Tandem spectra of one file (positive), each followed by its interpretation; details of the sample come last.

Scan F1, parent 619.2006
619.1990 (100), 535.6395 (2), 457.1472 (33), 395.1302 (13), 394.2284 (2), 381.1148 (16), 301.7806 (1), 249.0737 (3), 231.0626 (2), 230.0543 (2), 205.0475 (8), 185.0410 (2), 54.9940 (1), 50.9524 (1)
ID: C28H36NaO14+; most likely C28H36O14 as [M+Na]+. No structure assigned. Class: Lignan glycosides. RT = 4.5 min.
Candidates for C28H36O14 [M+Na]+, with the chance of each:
- COc1cc(C=CC=O)cc(OC)c1OC(CO)C(O)c1cc(OC)c(OC2OC(CO)C(O)C(O)C2O)c(OC)c1 (in silico), p=0.11
- not listed, p=0.89
Assigned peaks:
- 205.0475 = C9H10NaO4+
- 231.0626 = C11H12NaO4+
- 249.0737 = C11H14NaO5+
- 381.1148 = C16H22NaO9+
- 395.1302 = C17H24NaO9+
- 457.1472 = C22H26NaO9+
- 619.1990 = precursor

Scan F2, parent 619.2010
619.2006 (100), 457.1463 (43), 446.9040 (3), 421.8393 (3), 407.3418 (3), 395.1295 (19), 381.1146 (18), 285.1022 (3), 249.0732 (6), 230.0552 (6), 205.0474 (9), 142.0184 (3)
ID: C28H36NaO14+; most likely C28H36O14 as [M+Na]+. No structure assigned. Class: Lignan glycosides. RT = 4.5 min.
Candidates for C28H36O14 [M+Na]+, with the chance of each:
- COc1cc(C=CC=O)cc(OC)c1OC(CO)C(O)c1cc(OC)c(OC2OC(CO)C(O)C(O)C2O)c(OC)c1 (in silico), p=0.11
- not listed, p=0.89
Assigned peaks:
- 205.0474 = C9H10NaO4+
- 230.0552 = C11H11NaO4+•
- 249.0732 = C11H14NaO5+
- 381.1146 = C16H22NaO9+
- 457.1463 = C22H26NaO9+
- 619.2006 = precursor

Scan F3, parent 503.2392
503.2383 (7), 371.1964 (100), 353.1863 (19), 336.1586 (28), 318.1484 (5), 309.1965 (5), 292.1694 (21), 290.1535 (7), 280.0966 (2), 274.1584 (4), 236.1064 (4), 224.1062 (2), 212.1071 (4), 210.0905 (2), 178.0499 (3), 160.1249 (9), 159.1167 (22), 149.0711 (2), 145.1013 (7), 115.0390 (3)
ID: Ion formula C26H35N2O8+; adduct and structure open. RT = 4.6 min.
Assigned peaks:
- 145.1013 = C11H13+
- 159.1167 = C12H15+
- 212.1071 = C14H14NO+
- 274.1584 = C20H20N+
- 290.1535 = C20H20NO+
- 292.1694 = C20H22NO+
- 309.1965 = C20H25N2O+
- 336.1586 = C21H22NO3+
- 353.1863 = C21H25N2O3+
- 371.1964 = C21H27N2O4+
- 503.2383 = precursor

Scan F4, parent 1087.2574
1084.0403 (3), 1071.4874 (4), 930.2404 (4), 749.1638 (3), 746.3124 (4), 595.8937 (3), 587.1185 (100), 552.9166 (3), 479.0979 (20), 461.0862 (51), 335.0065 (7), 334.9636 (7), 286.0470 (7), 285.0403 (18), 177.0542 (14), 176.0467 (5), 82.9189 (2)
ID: No confident match or formula. RT = 4.8 min

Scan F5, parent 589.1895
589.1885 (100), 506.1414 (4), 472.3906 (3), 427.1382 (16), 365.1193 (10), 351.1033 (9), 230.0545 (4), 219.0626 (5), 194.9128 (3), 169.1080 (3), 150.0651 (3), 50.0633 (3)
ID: C27H34NaO13+; most likely C27H34O13 as [M+Na]+. No structure assigned. RT = 4.6 min.
Assigned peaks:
- 219.0626 = C10H12NaO4+
- 230.0545 = C11H11NaO4+•
- 365.1193 = C16H22NaO8+
- 589.1885 = precursor

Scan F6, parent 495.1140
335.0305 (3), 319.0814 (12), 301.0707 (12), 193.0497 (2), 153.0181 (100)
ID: Ion formula C22H23O13+; adduct and structure open. RT = 4.5 min.
Assigned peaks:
- 153.0181 = C7H5O4+
- 301.0707 = C16H13O6+
- 319.0814 = C16H15O7+

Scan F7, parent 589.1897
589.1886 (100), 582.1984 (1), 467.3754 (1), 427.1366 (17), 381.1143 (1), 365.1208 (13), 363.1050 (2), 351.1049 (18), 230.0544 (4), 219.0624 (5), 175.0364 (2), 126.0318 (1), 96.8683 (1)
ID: C27H34NaO13+; most likely C27H34O13 as [M+Na]+. No structure assigned. Class: Lignan glycosides. RT = 4.4 min.
Assigned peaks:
- 175.0364 = C8H8NaO3+
- 219.0624 = C10H12NaO4+
- 230.0544 = C11H11NaO4+•
- 351.1049 = C15H20NaO8+
- 363.1050 = C16H20NaO8+
- 365.1208 = C16H22NaO8+
- 381.1143 = C16H22NaO9+
- 427.1366 = C21H24NaO8+
- 589.1886 = precursor

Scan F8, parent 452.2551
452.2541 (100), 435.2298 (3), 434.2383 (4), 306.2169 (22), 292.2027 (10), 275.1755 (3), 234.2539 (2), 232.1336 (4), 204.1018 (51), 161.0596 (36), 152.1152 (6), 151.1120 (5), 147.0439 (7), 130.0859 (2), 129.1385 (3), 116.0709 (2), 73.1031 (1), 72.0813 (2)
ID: Level 3: related to the [M+H]+ ion of Coumaroyl,Caffeoyl-spermidine, O=C(C=Cc1ccc(O)c(O)c1)NCCCCNCCCNC(=O)C=Cc1ccc(O)cc1, with +CH2 -O (-1.9793 Da). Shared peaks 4, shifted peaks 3. Ion C26H34N3O4+, neutral C26H33N3O4. The formula is firmer than the structure. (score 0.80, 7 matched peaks). RT = 4.7 min.
Assigned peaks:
- 147.0439 = C9H7O2+
- 161.0596 = C10H9O2+
- 204.1018 = C12H14NO2+
- 232.1336 = C14H18NO2+
- 275.1755 = C16H23N2O2+
- 292.2027 = C16H26N3O2+
- 306.2169 = C17H28N3O2+
- 452.2541 = precursor

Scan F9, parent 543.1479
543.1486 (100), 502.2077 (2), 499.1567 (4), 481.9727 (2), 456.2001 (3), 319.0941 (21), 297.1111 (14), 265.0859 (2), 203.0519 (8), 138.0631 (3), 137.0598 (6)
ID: C25H28NaO12+; most likely C25H28O12 as [M+Na]+. No structure assigned. RT = 4.4 min.
Assigned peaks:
- 137.0598 = C8H9O2+
- 203.0519 = C6H12NaO6+
- 265.0859 = C17H13O3+
- 319.0941 = C18H16NaO4+
- 499.1567 = C24H28NaO10+
- 543.1486 = precursor

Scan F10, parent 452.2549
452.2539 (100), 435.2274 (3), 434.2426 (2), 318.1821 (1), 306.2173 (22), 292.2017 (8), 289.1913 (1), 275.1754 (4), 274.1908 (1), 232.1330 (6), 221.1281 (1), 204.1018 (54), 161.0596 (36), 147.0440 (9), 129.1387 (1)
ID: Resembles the [M+H]+ spectrum of Coumaroyl,Caffeoyl-spermidine (O=C(C=Cc1ccc(O)c(O)c1)NCCCCNCCCNC(=O)C=Cc1ccc(O)cc1, m/z 454.2336); the precursor differs by +CH2 -O. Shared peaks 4, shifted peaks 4. So [M+H]+ of C26H33N3O4. Treat the relationship as a lead only. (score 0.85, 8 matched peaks). RT = 4.8 min.
Assigned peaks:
- 147.0440 = C9H7O2+
- 161.0596 = C10H9O2+
- 204.1018 = C12H14NO2+
- 232.1330 = C14H18NO2+
- 275.1754 = C16H23N2O2+
- 292.2017 = C16H26N3O2+
- 306.2173 = C17H28N3O2+
- 452.2539 = precursor

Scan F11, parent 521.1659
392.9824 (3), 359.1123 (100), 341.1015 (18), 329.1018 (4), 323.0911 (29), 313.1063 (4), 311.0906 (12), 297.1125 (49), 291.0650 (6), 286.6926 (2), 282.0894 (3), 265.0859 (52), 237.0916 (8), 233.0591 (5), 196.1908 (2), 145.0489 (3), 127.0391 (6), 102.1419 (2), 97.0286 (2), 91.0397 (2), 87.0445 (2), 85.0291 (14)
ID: Ion formula C25H29O12+; adduct and structure open. RT = 4.4 min.
Assigned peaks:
- 85.0291 = C4H5O2+
- 127.0391 = C6H7O3+
- 233.0591 = C16H9O2+
- 237.0916 = C16H13O2+
- 265.0859 = C17H13O3+
- 297.1125 = C18H17O4+
- 311.0906 = C18H15O5+
- 313.1063 = C18H17O5+
- 323.0911 = C19H15O5+
- 341.1015 = C19H17O6+
- 359.1123 = C19H19O7+

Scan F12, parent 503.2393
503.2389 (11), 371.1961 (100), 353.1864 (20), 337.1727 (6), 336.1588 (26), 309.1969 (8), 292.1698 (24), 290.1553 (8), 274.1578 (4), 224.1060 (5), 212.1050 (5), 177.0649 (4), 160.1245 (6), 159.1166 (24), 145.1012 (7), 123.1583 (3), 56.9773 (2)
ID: Ion formula C26H35N2O8+; adduct and structure open. RT = 4.6 min.
Assigned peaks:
- 145.1012 = C11H13+
- 159.1166 = C12H15+
- 290.1553 = C20H20NO+
- 292.1698 = C20H22NO+
- 309.1969 = C20H25N2O+
- 336.1588 = C21H22NO3+
- 353.1864 = C21H25N2O3+
- 371.1961 = C21H27N2O4+
- 503.2389 = precursor

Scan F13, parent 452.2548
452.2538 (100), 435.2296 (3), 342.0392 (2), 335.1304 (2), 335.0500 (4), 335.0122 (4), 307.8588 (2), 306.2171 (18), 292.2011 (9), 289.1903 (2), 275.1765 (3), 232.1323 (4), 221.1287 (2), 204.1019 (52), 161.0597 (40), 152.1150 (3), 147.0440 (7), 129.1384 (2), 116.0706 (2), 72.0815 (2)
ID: Level 3: related to the [M+H]+ ion of Coumaroyl,Caffeoyl-spermidine, O=C(C=Cc1ccc(O)c(O)c1)NCCCCNCCCNC(=O)C=Cc1ccc(O)cc1, with +CH2 -O (-1.9793 Da). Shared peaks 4, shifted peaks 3. That gives C26H33N3O4 ([M+H]+). The scaffold is a hypothesis. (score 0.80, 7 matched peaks). RT = 4.6 min.
Assigned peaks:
- 147.0440 = C9H7O2+
- 161.0597 = C10H9O2+
- 204.1019 = C12H14NO2+
- 232.1323 = C14H18NO2+
- 275.1765 = C16H23N2O2+
- 292.2011 = C16H26N3O2+
- 306.2171 = C17H28N3O2+
- 452.2538 = precursor

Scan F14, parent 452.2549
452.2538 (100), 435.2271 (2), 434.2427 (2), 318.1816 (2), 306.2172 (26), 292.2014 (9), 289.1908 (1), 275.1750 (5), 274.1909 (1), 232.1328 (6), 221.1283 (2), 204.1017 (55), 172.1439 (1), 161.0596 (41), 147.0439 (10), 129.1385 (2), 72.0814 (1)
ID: Level 3: related to the [M+H]+ ion of Coumaroyl,Caffeoyl-spermidine, O=C(C=Cc1ccc(O)c(O)c1)NCCCCNCCCNC(=O)C=Cc1ccc(O)cc1, with +CH2 -O (-1.9793 Da). 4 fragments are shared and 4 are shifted. So [M+H]+ of C26H33N3O4. The link is tentative. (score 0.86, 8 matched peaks). RT = 4.8 min.
Assigned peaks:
- 147.0439 = C9H7O2+
- 161.0596 = C10H9O2+
- 204.1017 = C12H14NO2+
- 232.1328 = C14H18NO2+
- 275.1750 = C16H23N2O2+
- 292.2014 = C16H26N3O2+
- 306.2172 = C17H28N3O2+
- 452.2538 = precursor

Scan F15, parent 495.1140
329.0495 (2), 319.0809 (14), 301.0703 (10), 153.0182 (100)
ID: Ion formula C22H23O13+; adduct and structure open. RT = 4.6 min.
Assigned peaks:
- 153.0182 = C7H5O4+
- 301.0703 = C16H13O6+
- 319.0809 = C16H15O7+

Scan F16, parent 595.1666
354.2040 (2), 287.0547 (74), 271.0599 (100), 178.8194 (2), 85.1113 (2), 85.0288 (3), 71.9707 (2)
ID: Ion formula C27H31O15+; adduct and structure open. Class: Flavonoids. RT = 4.5 min.
Assigned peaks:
- 271.0599 = C15H11O5+
- 287.0547 = C15H11O6+

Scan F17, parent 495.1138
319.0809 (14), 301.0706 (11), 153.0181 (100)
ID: Ion formula C22H23O13+; adduct and structure open. RT = 4.5 min.
Assigned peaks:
- 153.0181 = C7H5O4+
- 301.0706 = C16H13O6+
- 319.0809 = C16H15O7+

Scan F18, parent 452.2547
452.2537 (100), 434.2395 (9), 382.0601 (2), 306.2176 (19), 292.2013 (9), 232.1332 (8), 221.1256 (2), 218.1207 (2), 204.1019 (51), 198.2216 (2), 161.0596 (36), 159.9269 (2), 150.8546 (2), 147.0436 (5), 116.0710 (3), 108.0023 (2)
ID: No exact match. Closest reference: Coumaroyl,Caffeoyl-spermidine, O=C(C=Cc1ccc(O)c(O)c1)NCCCCNCCCNC(=O)C=Cc1ccc(O)cc1 ([M+H]+ 454.2336), shifted by -1.9793 (+CH2 -O). 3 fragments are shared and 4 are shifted. Likely C26H33N3O4, observed as [M+H]+. The formula is firmer than the structure. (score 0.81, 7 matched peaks). RT = 4.6 min.
Assigned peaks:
- 147.0436 = C9H7O2+
- 161.0596 = C10H9O2+
- 204.1019 = C12H14NO2+
- 232.1332 = C14H18NO2+
- 292.2013 = C16H26N3O2+
- 306.2176 = C17H28N3O2+
- 452.2537 = precursor

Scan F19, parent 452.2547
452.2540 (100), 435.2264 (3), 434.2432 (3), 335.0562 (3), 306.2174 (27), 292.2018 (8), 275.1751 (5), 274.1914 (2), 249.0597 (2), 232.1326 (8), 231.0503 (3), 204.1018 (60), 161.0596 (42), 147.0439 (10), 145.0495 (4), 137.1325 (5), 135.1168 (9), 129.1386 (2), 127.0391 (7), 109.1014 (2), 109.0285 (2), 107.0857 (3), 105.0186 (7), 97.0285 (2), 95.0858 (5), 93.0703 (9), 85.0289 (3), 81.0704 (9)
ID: C26H34N3O4+; most likely C26H33N3O4 as [M+H]+. No structure assigned. RT = 4.8 min.
Assigned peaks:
- 81.0704 = C6H9+
- 85.0289 = C4H5O2+
- 93.0703 = C7H9+
- 95.0858 = C7H11+
- 105.0186 = C3H5O4+
- 107.0857 = C8H11+
- 109.1014 = C8H13+
- 127.0391 = C6H7O3+
- 135.1168 = C10H15+
- 137.1325 = C10H17+
- 145.0495 = C6H9O4+
- 147.0439 = C9H7O2+
- 161.0596 = C10H9O2+
- 204.1018 = C12H14NO2+
- 232.1326 = C14H18NO2+
- 275.1751 = C16H23N2O2+
- 292.2018 = C16H26N3O2+
- 306.2174 = C17H28N3O2+
- 434.2432 = C26H32N3O3+
- 435.2264 = C26H31N2O4+
- 452.2540 = precursor

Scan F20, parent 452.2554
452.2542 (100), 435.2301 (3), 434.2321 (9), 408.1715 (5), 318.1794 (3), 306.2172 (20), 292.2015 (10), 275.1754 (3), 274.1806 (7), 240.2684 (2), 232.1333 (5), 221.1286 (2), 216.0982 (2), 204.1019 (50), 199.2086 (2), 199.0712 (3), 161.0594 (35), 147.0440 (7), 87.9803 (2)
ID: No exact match. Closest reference: Coumaroyl,Caffeoyl-spermidine, O=C(C=Cc1ccc(O)c(O)c1)NCCCCNCCCNC(=O)C=Cc1ccc(O)cc1 ([M+H]+ 454.2336), shifted by -1.9793 (+CH2 -O). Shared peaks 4, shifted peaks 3. Likely C26H33N3O4, observed as [M+H]+. The formula is firmer than the structure. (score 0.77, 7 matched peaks). RT = 4.7 min.
Assigned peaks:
- 147.0440 = C9H7O2+
- 161.0594 = C10H9O2+
- 204.1019 = C12H14NO2+
- 232.1333 = C14H18NO2+
- 275.1754 = C16H23N2O2+
- 292.2015 = C16H26N3O2+
- 306.2172 = C17H28N3O2+
- 452.2542 = precursor

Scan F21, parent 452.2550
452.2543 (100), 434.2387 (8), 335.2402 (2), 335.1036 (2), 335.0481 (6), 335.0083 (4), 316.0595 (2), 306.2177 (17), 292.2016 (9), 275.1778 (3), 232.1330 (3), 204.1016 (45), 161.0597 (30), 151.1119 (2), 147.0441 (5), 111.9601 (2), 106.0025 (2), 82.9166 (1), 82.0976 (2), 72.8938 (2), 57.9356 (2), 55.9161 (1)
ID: C26H34N3O4+; most likely C26H33N3O4 as [M+H]+. No structure assigned. RT = 4.6 min.
Assigned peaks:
- 147.0441 = C9H7O2+
- 151.1119 = C10H15O+
- 161.0597 = C10H9O2+
- 204.1016 = C12H14NO2+
- 232.1330 = C14H18NO2+
- 292.2016 = C16H26N3O2+
- 306.2177 = C17H28N3O2+
- 452.2543 = precursor

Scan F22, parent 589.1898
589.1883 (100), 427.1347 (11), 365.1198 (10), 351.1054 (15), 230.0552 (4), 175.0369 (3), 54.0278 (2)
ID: C27H34NaO13+; most likely C27H34O13 as [M+Na]+. No structure assigned. Class: Lignan glycosides. RT = 4.5 min.
Assigned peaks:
- 175.0369 = C8H8NaO3+
- 230.0552 = C11H11NaO4+•
- 351.1054 = C15H20NaO8+
- 365.1198 = C16H22NaO8+
- 427.1347 = C21H24NaO8+
- 589.1883 = precursor

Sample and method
Sample origin: Tanacetum parthenium
Mass spectrometer: Orbitrap Fusion
Study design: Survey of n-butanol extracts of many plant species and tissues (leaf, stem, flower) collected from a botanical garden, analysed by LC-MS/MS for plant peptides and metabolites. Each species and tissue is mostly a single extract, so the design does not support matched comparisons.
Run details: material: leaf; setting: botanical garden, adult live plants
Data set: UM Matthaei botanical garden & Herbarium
